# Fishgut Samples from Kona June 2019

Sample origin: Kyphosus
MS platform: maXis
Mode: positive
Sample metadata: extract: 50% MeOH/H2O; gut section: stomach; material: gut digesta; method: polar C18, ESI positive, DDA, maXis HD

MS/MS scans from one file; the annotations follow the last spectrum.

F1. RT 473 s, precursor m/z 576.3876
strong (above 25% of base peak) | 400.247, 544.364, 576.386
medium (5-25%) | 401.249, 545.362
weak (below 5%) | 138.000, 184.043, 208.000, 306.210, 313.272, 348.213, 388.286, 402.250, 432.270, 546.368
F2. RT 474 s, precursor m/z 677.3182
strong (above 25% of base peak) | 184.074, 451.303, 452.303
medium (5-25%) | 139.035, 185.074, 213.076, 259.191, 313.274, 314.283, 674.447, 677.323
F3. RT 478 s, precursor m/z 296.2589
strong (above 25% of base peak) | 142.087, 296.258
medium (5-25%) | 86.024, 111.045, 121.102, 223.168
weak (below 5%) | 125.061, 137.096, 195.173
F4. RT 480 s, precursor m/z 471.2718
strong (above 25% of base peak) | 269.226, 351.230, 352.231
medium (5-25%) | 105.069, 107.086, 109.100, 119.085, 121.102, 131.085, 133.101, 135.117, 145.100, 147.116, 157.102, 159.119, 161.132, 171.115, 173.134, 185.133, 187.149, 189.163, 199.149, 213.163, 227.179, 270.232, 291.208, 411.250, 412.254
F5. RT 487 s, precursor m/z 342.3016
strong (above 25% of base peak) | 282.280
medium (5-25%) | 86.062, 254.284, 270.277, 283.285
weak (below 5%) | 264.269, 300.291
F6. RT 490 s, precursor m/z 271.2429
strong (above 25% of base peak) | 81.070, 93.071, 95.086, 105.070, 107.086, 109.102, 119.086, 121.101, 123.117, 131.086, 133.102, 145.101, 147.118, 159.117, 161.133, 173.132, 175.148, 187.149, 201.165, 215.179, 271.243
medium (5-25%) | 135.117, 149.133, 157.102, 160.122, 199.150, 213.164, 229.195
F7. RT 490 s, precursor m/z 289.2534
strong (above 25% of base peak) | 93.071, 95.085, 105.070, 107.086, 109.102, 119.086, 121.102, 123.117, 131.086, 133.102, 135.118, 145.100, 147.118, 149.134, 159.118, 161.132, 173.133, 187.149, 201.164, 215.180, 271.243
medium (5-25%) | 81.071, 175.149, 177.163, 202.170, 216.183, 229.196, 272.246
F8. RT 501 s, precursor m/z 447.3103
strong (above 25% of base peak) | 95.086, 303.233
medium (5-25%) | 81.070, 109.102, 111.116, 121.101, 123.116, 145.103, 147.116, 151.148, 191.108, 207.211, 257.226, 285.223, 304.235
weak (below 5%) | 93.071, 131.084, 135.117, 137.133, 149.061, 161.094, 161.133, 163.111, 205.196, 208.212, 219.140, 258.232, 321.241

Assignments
F1 (576.3876): Unassigned.
F2 (677.3182): Unassigned.
F3 (296.2589): Likely formula C18H33NO2 ([M+H]+, ion C18H34NO2+). Likely class: Fatty Acyls.
F4 (471.2718): Likely formula C26H40O6 ([M+Na]+, ion C26H40NaO6+).
Ranked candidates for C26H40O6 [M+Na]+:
  CC(=O)OC1CC=C(C)CCC2CC(OC(C)=O)C(C)(CCC=C1C)CC2(C)OC(C)=O (0.08)
  CC(=O)OC1C=C(C)CC(OC(C)=O)C2C(C(C)(C)OC(C)=O)CCC2(C)C=CC(C)C1 (in silico) (0.04)
  CC(=O)OC1CC(C)(OC(C)=O)C=CCC(C)C=CC2(C)CCC(C(C)(C)OC(C)=O)C12 (0.04)
  CC(=O)OC1C=C(C)CCC(C(C)(C)OC(C)=O)CC=C(C)CC(OC(C)=O)C=C(C)C1 (in silico) (0.04)
  other (0.80)
F5 (342.3016): The ion is C20H40NO3+.
Ranked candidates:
  CCCCCCCCCCCCCCCC(=O)C(CO)NC(C)=O as [M+H]+ (in silico) (0.16)
  [(2S,3S,4R)-2-amino-3,4-dihydroxyoctadecyl] acetate, CCCCCCCCCCCCCCC(O)C(O)C(N)COC(C)=O as [M+H-H2O]+ (0.04)
  other (0.80)
F6 (271.2429): The ion is C20H31+.
F7 (289.2534): The ion is C20H33O+.
F8 (447.3103): The ion is C27H43O5+.
Ranked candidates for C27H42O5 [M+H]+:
  CC(C)CCCC(C)C1CCC2C(=CC(=O)OC3(C)CCC(O)CC3=O)C(=O)CCC21C (0.18)
  other (0.82)
